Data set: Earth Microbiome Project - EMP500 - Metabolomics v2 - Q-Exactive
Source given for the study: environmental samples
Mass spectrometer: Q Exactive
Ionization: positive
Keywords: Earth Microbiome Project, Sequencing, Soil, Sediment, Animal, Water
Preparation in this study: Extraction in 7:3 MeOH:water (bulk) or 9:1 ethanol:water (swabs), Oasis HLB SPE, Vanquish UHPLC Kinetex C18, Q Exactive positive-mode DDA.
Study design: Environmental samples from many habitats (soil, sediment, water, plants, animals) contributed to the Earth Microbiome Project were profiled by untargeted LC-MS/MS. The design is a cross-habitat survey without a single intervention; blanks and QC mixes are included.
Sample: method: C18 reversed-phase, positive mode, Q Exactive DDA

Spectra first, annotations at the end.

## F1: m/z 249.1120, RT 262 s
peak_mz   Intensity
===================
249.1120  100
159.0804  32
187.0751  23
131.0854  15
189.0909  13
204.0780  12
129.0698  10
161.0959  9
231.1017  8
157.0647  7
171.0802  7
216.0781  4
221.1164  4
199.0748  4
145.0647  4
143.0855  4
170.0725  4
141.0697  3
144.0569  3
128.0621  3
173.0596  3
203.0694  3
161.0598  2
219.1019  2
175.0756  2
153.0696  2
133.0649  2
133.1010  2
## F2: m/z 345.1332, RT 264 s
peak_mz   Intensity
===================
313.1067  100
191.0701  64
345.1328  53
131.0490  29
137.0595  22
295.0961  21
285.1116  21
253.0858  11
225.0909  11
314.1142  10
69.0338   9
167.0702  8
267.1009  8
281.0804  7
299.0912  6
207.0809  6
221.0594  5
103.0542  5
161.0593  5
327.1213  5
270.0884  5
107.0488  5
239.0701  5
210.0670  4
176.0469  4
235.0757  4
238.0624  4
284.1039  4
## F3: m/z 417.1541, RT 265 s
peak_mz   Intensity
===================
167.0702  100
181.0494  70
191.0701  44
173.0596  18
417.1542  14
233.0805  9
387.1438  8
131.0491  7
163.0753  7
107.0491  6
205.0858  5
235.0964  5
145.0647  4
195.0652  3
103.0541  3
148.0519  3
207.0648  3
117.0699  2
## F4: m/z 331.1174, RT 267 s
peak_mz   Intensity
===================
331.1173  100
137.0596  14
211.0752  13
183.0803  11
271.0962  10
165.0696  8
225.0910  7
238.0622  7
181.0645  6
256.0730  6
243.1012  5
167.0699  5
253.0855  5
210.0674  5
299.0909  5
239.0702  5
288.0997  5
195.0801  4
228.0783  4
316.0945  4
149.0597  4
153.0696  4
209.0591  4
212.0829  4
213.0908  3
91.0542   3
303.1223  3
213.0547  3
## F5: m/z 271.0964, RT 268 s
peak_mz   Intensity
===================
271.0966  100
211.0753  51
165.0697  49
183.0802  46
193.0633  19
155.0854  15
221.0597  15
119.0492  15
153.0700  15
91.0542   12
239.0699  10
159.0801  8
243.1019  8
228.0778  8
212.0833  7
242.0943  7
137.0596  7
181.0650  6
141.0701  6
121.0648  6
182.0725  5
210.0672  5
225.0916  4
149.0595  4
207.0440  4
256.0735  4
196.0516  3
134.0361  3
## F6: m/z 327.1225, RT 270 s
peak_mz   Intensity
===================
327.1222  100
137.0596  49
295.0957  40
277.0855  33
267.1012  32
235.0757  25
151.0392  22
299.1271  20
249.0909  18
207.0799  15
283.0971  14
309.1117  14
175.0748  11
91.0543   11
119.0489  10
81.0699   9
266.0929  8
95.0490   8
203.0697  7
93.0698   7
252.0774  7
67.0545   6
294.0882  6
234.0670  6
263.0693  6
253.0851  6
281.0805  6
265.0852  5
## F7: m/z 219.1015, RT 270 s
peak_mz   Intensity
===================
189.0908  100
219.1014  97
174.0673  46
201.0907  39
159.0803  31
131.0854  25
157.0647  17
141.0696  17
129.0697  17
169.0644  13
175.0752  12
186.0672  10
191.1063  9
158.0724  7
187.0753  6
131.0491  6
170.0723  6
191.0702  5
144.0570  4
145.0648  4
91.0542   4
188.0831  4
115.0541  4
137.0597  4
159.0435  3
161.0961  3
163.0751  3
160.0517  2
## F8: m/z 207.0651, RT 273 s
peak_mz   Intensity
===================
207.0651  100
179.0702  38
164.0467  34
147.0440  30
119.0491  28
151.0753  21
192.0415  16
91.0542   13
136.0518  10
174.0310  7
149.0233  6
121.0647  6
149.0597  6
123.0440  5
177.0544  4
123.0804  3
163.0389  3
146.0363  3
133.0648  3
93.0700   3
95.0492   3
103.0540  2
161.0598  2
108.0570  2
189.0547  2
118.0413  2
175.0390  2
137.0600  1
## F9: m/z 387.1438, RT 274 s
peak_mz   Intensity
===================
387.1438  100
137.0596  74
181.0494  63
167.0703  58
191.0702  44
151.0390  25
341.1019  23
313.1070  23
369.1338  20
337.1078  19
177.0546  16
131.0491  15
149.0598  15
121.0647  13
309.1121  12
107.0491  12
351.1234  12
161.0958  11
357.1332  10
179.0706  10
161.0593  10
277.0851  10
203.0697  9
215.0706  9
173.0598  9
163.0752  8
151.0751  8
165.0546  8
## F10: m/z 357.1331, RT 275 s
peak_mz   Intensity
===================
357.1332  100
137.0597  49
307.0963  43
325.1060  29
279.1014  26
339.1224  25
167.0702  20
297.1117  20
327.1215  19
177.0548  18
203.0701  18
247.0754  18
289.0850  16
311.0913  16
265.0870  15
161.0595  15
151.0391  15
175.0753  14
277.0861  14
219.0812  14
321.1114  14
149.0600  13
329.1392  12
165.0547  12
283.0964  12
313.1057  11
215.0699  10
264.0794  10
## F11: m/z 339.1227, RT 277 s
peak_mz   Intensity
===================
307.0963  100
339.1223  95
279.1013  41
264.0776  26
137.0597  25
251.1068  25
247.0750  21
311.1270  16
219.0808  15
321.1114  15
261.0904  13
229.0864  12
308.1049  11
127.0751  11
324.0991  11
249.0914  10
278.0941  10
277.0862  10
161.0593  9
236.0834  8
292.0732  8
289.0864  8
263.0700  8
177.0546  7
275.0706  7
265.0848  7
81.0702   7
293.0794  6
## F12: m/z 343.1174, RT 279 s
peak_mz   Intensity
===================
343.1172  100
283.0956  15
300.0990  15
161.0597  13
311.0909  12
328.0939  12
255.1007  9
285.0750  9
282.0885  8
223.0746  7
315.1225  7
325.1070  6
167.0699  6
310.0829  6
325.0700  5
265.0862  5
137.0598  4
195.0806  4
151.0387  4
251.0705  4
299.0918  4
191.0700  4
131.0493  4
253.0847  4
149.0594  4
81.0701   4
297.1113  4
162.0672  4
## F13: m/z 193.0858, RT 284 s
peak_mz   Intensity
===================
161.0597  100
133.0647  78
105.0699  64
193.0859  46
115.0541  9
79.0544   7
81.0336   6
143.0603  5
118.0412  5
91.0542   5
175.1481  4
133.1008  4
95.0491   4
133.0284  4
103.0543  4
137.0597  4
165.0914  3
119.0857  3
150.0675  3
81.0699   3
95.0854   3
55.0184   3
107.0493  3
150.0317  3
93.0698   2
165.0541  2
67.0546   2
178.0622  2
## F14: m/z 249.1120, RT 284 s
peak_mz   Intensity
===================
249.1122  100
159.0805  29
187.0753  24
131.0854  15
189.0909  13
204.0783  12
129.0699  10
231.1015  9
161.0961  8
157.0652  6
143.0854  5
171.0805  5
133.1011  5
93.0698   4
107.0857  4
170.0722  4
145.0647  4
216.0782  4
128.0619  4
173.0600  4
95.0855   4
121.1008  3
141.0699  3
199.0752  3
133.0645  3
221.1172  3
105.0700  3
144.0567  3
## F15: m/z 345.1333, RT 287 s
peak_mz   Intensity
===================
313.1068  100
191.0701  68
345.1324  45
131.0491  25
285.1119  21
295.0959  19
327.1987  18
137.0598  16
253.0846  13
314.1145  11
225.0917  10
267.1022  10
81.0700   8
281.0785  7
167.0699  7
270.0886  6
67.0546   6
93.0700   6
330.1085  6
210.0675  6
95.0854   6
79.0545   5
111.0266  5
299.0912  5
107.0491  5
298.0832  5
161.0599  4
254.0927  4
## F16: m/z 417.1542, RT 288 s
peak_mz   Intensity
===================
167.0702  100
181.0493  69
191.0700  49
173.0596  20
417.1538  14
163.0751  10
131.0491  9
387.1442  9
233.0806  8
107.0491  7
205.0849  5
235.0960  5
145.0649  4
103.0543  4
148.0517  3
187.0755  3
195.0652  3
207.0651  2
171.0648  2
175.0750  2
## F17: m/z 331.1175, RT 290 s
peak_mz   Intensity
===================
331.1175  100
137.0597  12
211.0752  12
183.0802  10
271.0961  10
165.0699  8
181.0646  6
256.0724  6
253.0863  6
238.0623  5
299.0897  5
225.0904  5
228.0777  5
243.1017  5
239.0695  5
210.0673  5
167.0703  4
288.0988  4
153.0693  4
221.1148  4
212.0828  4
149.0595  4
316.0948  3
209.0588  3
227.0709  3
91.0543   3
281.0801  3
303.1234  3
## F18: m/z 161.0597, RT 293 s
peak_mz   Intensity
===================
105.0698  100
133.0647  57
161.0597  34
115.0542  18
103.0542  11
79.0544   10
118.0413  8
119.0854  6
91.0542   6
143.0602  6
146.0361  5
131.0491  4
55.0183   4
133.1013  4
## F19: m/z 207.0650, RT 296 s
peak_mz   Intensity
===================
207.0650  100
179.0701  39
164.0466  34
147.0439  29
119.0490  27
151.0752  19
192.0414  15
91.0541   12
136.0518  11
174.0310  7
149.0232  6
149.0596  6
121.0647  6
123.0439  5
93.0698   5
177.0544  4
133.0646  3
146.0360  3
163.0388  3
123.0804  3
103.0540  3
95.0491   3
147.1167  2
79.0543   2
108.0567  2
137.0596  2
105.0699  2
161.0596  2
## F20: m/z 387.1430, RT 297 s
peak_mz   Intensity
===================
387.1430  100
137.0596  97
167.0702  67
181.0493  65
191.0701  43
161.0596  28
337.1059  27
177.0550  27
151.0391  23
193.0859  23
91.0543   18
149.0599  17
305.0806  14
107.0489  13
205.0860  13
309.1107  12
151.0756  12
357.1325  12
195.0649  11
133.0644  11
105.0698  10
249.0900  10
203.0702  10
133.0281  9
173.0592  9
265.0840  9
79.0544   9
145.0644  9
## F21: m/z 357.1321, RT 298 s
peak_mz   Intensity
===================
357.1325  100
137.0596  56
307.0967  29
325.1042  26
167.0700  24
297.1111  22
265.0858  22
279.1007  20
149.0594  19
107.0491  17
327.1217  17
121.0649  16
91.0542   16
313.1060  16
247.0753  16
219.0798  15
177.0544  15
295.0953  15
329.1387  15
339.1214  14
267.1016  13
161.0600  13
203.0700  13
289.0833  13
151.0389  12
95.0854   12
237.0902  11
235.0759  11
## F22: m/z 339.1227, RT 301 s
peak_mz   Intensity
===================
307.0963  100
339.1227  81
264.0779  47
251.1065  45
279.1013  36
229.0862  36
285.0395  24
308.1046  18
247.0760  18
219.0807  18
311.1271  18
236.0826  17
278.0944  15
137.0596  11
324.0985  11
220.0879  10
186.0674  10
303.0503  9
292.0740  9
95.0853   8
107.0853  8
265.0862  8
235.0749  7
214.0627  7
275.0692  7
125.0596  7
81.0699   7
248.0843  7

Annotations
F1 (249.1120): Composition C14H17O4+; not identified further.
F2 (345.1332): Composition C19H21O6+; not identified further.
F3 (417.1541): Composition C22H25O8+; not identified further.
F4 (331.1174): Likely formula C18H18O6 ([M+H]+, ion C18H19O6+).
F5 (271.0964): Composition C16H15O4+; not identified further.
F6 (327.1225): Composition C19H19O5+; not identified further.
F7 (219.1015): Composition C13H15O3+; not identified further.
F8 (207.0651): Likely formula C11H10O4 ([M+H]+, ion C11H11O4+).
F9 (387.1438): Composition C21H23O7+; not identified further.
F10 (357.1331): Composition C20H21O6+; not identified further.
F11 (339.1227): Composition C20H19O5+; not identified further.
F12 (343.1174): Composition C19H19O6+; not identified further.
F13 (193.0858): Composition C11H13O3+; not identified further.
F14 (249.1120): Composition C14H17O4+; not identified further.
F15 (345.1333): Composition C19H21O6+; not identified further.
F16 (417.1542): Main product ions: 191.0700 C11H11O3+, 181.0493 C9H9O4+, 173.0596 C11H9O2+, 167.0702 C9H11O3+, 163.0751 C10H11O2+, 131.0491 C9H7O+. Composition C22H25O8+; not identified further.
F17 (331.1175): Likely formula C18H18O6 ([M+H]+, ion C18H19O6+).
F18 (161.0597): Composition C10H9O2+; not identified further.
F19 (207.0650): Fragments: 179.0701 C10H11O3+, 151.0752 C9H11O2+, 147.0439 C9H7O2+, 119.0490 C8H7O+. Likely formula C11H10O4 ([M+H]+, ion C11H11O4+).
F20 (387.1430): Composition C21H23O7+; not identified further.
F21 (357.1321): Fragment formulas: 307.0967 C19H15O4+, 297.1111 C18H17O4+, 167.0700 C9H11O3+, 137.0596 C8H9O2+. Composition C20H21O6+; not identified further.
F22 (339.1227): Assigned ions: 307.0963 C19H15O4+, 279.1013 C18H15O3+, 251.1065 C17H15O2+, 229.0862 C14H13O3+. Composition C20H19O5+; not identified further.
